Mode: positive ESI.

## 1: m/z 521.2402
261.123:100[C14H17N2O3+] 136.075:20[C8H10NO+] 262.126:15 155.081:7[C7H11N2O2+] 107.048:5[C7H7O+] 154.073:5 233.128:3
The ion is C28H33N4O6+. Likely class: Carboxylic acids and derivatives. Retention 1.5 min.

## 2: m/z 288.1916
86.096:100[C5H12N+] 129.102:25[C6H13N2O+] 175.107:22[C7H15N2O3+] 171.112:14[C8H15N2O2+] 143.117:11[C7H15N2O+] 118.085:11[C5H12NO2+] 288.190:6[C13H26N3O4+ precursor] 87.098:5 157.094:5 132.101:4[C6H14NO2+] 120.082:3 84.043:2 217.135:2
Ion C13H26N3O4+, likely [M+H]+ of C13H25N3O4; structure open. Retention 1.9 min.
Structure candidates for C13H25N3O4 [M+H]+, most likely first: 0.10 Gly-Val-Leu, CC(C)CC(NC(=O)C(NC(=O)CN)C(C)C)C(=O)O | 0.08 Gly-Leu-Val, CC(C)CC(NC(=O)CN)C(=O)NC(C(=O)O)C(C)C | 0.07 Leu-Gly-Val, CC(C)CC(N)C(=O)NCC(=O)NC(C(=O)O)C(C)C | 0.06 Gly-Ile-Val, CCC(C)C(NC(=O)CN)C(=O)NC(C(=O)O)C(C)C | 0.05 Gly-Val-Ile, CCC(C)C(NC(=O)C(NC(=O)CN)C(C)C)C(=O)O | 0.64 something else

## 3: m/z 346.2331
86.095:100[C5H12N+] 199.178:64[C11H23N2O+] 227.175:26[C12H23N2O2+] 84.080:25[C5H10N+] 110.071:17[C5H8N3+] 129.102:17[C6H13N2O+] 136.076:16[C8H10NO+] 215.138:12[C10H19N2O3+] 104.053:10 328.220:9[C16H30N3O4+] 84.043:8 156.079:8[C11H10N+] 244.133:7 157.135:7
Ion C16H32N3O5+, likely [M+H]+ of C16H31N3O5; structure open. Likely class: Polypeptides. Retention 1.8 min.

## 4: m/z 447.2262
447.226:100[C19H35N4O6S+ precursor] 316.185:72 342.183:53 229.099:39 86.095:34[C5H12N+] 183.148:30[C10H19N2O+] 104.052:30[C4H10NS+] 201.105:24[C9H17N2OS+] 211.143:21[C11H19N2O2+] 219.134:15[C9H19N2O4+] 181.095:9 317.187:9 147.075:7[C5H11N2O3+] 343.188:6
Ion C19H35N4O6S+, likely [M+H]+ of C19H34N4O6S; structure open. Retention 2.1 min.
Structure candidates for C19H34N4O6S [M+H]+, most likely first: 0.08 CSCCC(N)C(=O)N1CCCC1C(=O)NC(CC(C)C)C(=O)NC(CO)C(=O)O (in silico) | 0.07 CCC(C)C(NC(=O)C1CCCN1C(=O)C(N)CCSC)C(=O)NC(CO)C(=O)O (in silico) | 0.85 something else

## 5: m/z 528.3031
528.303:100[C24H42N5O8+ precursor] 217.118:95[C9H17N2O4+] 312.191:84[C15H26N3O4+] 183.148:79[C10H19N2O+] 318.165:66[C13H24N3O6+] 265.154:46[C14H21N2O3+] 211.144:32[C11H19N2O2+] 341.219:30 86.096:16[C5H12N+] 313.193:14 244.166:13[C11H22N3O3+] 525.340:11 166.084:11[C7H10N4O+•] 218.120:10
Ion C24H42N5O8+, likely [M+H]+ of C24H41N5O8; structure open. Likely class: Polypeptides. Retention 1.6 min.
Structure candidates for C24H41N5O8 [M+H]+, most likely first: 0.13 CC(C)CC(NC(=O)C1CCCN1)C(=O)NC(C(=O)N1CCCC1C(=O)NC(C(=O)O)C(C)O)C(C)O (in silico) | 0.05 CCC(C)C(NC(=O)C1CCCN1)C(=O)NC(C(=O)N1CCCC1C(=O)NC(C(=O)O)C(C)O)C(C)O (in silico) | 0.82 something else

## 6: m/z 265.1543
120.080:100[C8H10N+] 166.086:96[C9H12NO2+] 265.155:44[C14H21N2O3+ precursor] 121.084:16 86.095:12[C5H12N+] 167.088:10 103.054:7[C8H7+] 116.069:5[C5H10NO2+] 117.072:4 157.131:4 219.147:4 146.059:3 244.167:3 84.081:3
The ion is C14H21N2O3+. Likely class: Carboxylic acids and derivatives. Retention 1.6 min.

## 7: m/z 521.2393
261.123:100[C14H17N2O3+] 136.075:17[C8H10NO+] 262.127:14 155.080:11[C7H11N2O2+] 107.049:9[C7H7O+] 233.127:6[C13H17N2O2+] 154.072:5 341.217:3 147.043:2
The ion is C28H33N4O6+. Likely class: Carboxylic acids and derivatives. Retention 1.4 min.

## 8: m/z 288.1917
86.096:100[C5H12N+] 175.107:31[C7H15N2O3+] 120.079:25 84.044:21[C4H6NO+] 245.128:19 171.111:15[C8H15N2O2+] 120.048:13 288.189:11[C13H26N3O4+ precursor] 130.084:11 129.103:10[C6H13N2O+] 130.068:9 148.040:9[C8H6NO2+] 185.093:9[C8H13N2O3+] 217.133:9[C13H17N2O+]
Ion C13H26N3O4+, likely [M+H]+ of C13H25N3O4; structure open. Likely class: Polypeptides. Retention 2.1 min.
Structure candidates for C13H25N3O4 [M+H]+, most likely first: 0.26 Leu-Gly-Val, CC(C)CC(N)C(=O)NCC(=O)NC(C(=O)O)C(C)C | 0.17 Ile-Gly-Val, CCC(C)C(N)C(=O)NCC(=O)NC(C(=O)O)C(C)C | 0.57 something else

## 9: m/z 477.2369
229.154:100[C11H21N2O3+] 249.090:39 214.052:21[C9H12NO3S+] 150.054:12[C8H8NO2+] 151.063:12[C8H9NO2+•] 157.096:12[C7H13N2O2+] 230.158:10 168.064:10[C8H10NO3+] 283.105:8[C8H19N4O5S+] 477.238:7[C20H37N4O7S+ precursor] 230.113:6[C9H16N3O4+] 250.093:4 413.238:3 376.190:3
Ion C20H37N4O7S+, likely [M+H]+ of C20H36N4O7S; structure open. Likely class: Polypeptides. Retention 1.5 min.
Structure candidates for C20H36N4O7S [M+H]+, most likely first: 0.08 CCC(C)C(NC(=O)C1CCCN1C(=O)C(CCS(C)=O)NC(=O)C(N)C(C)O)C(=O)O (in silico) | 0.03 CC(C)CC(NC(=O)C1CCCN1C(=O)C(CCS(C)=O)NC(=O)C(N)C(C)O)C(=O)O (in silico) | 0.89 something else

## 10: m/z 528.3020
217.118:100[C9H17N2O4+] 312.191:92[C15H26N3O4+] 528.301:86[C24H42N5O8+ precursor] 318.165:54[C13H24N3O6+] 183.148:45[C10H19N2O+] 341.216:42 211.144:40[C11H19N2O2+] 199.108:17[C9H15N2O3+] 525.337:17 244.163:15[C11H22N3O3+] 319.167:13 342.218:12 171.111:12 265.151:12
Ion C24H42N5O8+, likely [M+H]+ of C24H41N5O8; structure open. Likely class: Polypeptides. Retention 1.6 min.
Structure candidates for C24H41N5O8 [M+H]+, most likely first: 0.08 CCC(C)C(NC(=O)C1CCCN1)C(=O)NC(C(=O)N1CCCC1C(=O)NC(C(=O)O)C(C)O)C(C)O (in silico) | 0.05 CC(C)CC(NC(=O)C1CCCN1)C(=O)NC(C(=O)N1CCCC1C(=O)NC(C(=O)O)C(C)O)C(C)O (in silico) | 0.87 something else

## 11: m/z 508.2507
508.250:100[C22H34N7O7+ precursor] 110.070:54[C5H8N3+] 227.114:16[C9H15N4O3+] 419.203:13[C19H27N6O5+] 86.095:10[C5H12N+] 391.208:7[C18H27N6O4+] 111.073:4 490.239:3[C22H32N7O6+] 420.207:2 83.059:2[C4H7N2+] 209.102:2 437.214:2 93.043:2 392.212:2
Ion C22H34N7O7+, likely [M+H]+ of C22H33N7O7; structure open. Likely class: Polypeptides. Retention 1.9 min.
Structure candidates for C22H33N7O7 [M+H]+, most likely first: 0.21 CCC(C)C(NC(=O)CNC(=O)C1CCC(=O)N1)C(=O)NC(Cc1cnc[nH]1)C(=O)NC(C)C(=O)O (in silico) | 0.79 something else

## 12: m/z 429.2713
203.102:100[C8H15N2O4+] 86.096:23[C5H12N+] 199.180:17[C11H23N2O+] 204.104:7 227.177:6 217.118:4
Ion C20H37N4O6+, likely [M+H]+ of C20H36N4O6; structure open. Likely class: Polypeptides. Retention 1.9 min.

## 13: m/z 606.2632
475.167:100 245.076:98[C9H13N2O6+] 606.262:90[C24H40N5O13+ precursor] 203.101:89 376.170:66[C15H26N3O8+] 346.123:57[C13H20N3O8+] 231.097:55[C9H15N2O5+] 243.134:28[C11H19N2O4+] 217.080:26[C8H13N2O5+] 476.169:21 140.068:20[C5H8N4O+•] 102.053:19 132.102:19[C6H14NO2+] 588.249:18[C24H38N5O12+]
Ion C24H40N5O13+, likely [M+H]+ of C24H39N5O13; structure open. Retention 1.7 min.
Structure candidates for C24H39N5O13 [M+H]+, most likely first: 0.06 CCC(C)C(NC(=O)C(CCC(=O)O)NC(=O)C(CC(=O)O)NC(=O)C(CCC(=O)O)NC(=O)C(N)C(C)O)C(=O)O (in silico) | 0.04 CC(C)CC(NC(=O)C(CCC(=O)O)NC(=O)C(CC(=O)O)NC(=O)C(CCC(=O)O)NC(=O)C(N)C(C)O)C(=O)O (in silico) | 0.90 something else

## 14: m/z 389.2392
86.095:100[C5H12N+] 171.111:85[C8H15N2O2+] 219.133:74[C9H19N2O4+] 270.178:65 244.131:56 129.101:44[C6H13N2O+] 389.240:40[C17H33N4O6+ precursor] 120.065:35[C4H10NO3+] 120.079:33 229.154:32[C11H21N2O3+] 157.094:28 371.228:21[C17H31N4O5+] 258.142:21 245.127:20[C14H17N2O2+]
Ion C17H33N4O6+, likely [M+H]+ of C17H32N4O6; structure open. Likely class: Polypeptides. Retention 1.4 min.

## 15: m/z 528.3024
312.191:100[C15H26N3O4+] 528.303:93[C24H42N5O8+ precursor] 217.118:87[C9H17N2O4+] 318.166:60 183.148:55[C10H19N2O+] 211.144:31[C11H19N2O2+] 265.153:26[C14H21N2O3+] 341.216:21 218.121:13 510.291:13[C24H40N5O7+] 313.195:12 319.169:10 199.108:10[C9H15N2O3+] 525.341:9
Ion C24H42N5O8+, likely [M+H]+ of C24H41N5O8; structure open. Likely class: Polypeptides. Retention 1.6 min.
Structure candidates for C24H41N5O8 [M+H]+, most likely first: 0.08 CCC(C)C(NC(=O)C1CCCN1)C(=O)NC(C(=O)N1CCCC1C(=O)NC(C(=O)O)C(C)O)C(C)O (in silico) | 0.05 CC(C)CC(NC(=O)C1CCCN1)C(=O)NC(C(=O)N1CCCC1C(=O)NC(C(=O)O)C(C)O)C(C)O (in silico) | 0.87 something else

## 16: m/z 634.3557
244.128:100 634.354:92 129.101:43[C6H13N2O+] 147.075:23[C5H11N2O3+] 391.232:20 136.074:16[C6H8N4+•] 245.130:14 256.165:10[C12H22N3O3+] 292.163:10 343.197:9[C15H27N4O5+] 84.080:8[C5H10N+] 130.048:8 227.101:6 181.097:5[C9H13N2O2+]
Ion C30H48N7O8+, likely [M+H]+ of C30H47N7O8; structure open. Likely class: Carboxylic acids and derivatives. Retention 1.5 min.
Structure candidates for C30H47N7O8 [M+H]+, most likely first: 0.21 CC(C)C(NC(=O)C(CCCCN)NC(=O)C(N)Cc1ccc(O)cc1)C(=O)N1CCCC1C(=O)NC(CCC(N)=O)C(=O)O (in silico) | 0.04 CC(C)C(NC(=O)C(Cc1ccc(O)cc1)NC(=O)C(N)CCCCN)C(=O)N1CCCC1C(=O)NC(CCC(N)=O)C(=O)O (in silico) | 0.75 something else

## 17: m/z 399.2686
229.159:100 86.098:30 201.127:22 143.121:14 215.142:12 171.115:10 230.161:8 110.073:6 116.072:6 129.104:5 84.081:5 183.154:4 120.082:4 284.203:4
No annotation. Retention 2.4 min.

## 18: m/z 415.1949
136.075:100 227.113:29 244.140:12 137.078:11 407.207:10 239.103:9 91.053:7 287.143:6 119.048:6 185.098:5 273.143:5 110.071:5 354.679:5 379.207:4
No annotation. Retention 2.1 min.

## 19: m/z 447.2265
447.227:100[C19H35N4O6S+ precursor] 316.186:80 342.185:49[C16H28N3O3S+] 229.099:40 86.095:39[C5H12N+] 183.149:35[C10H19N2O+] 104.052:35[C4H10NS+] 201.105:25[C9H17N2OS+] 211.143:19[C11H19N2O2+] 219.133:15[C9H19N2O4+] 181.096:11[C9H13N2O2+] 317.190:8 343.183:7[C16H27N2O6+] 102.054:5[C4H8NO2+]
Ion C19H35N4O6S+, likely [M+H]+ of C19H34N4O6S; structure open. Retention 2.1 min.
Structure candidates for C19H34N4O6S [M+H]+, most likely first: 0.08 CSCCC(N)C(=O)N1CCCC1C(=O)NC(CC(C)C)C(=O)NC(CO)C(=O)O (in silico) | 0.07 CCC(C)C(NC(=O)C1CCCN1C(=O)C(N)CCSC)C(=O)NC(CO)C(=O)O (in silico) | 0.85 something else

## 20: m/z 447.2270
447.226:100[C19H35N4O6S+ precursor] 316.186:81 342.184:56[C16H28N3O3S+] 86.095:45[C5H12N+] 229.099:43 104.052:42[C4H10NS+] 183.148:35[C10H19N2O+] 201.106:29[C9H17N2OS+] 211.143:25[C11H19N2O2+] 219.133:19[C9H19N2O4+] 317.191:11 181.097:10[C9H13N2O2+] 343.186:10 110.069:7
Ion C19H35N4O6S+, likely [M+H]+ of C19H34N4O6S; structure open. Retention 2.1 min.
Structure candidates for C19H34N4O6S [M+H]+, most likely first: 0.08 CSCCC(N)C(=O)N1CCCC1C(=O)NC(CC(C)C)C(=O)NC(CO)C(=O)O (in silico) | 0.07 CCC(C)C(NC(=O)C1CCCN1C(=O)C(N)CCSC)C(=O)NC(CO)C(=O)O (in silico) | 0.85 something else

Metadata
Instrument: maXis
Run details: run type: blank; method: C18 reverse phase, positive ESI, maXis Impact HD
Data set: HMP cultures full set
Tags: bacteria, cultures, gut
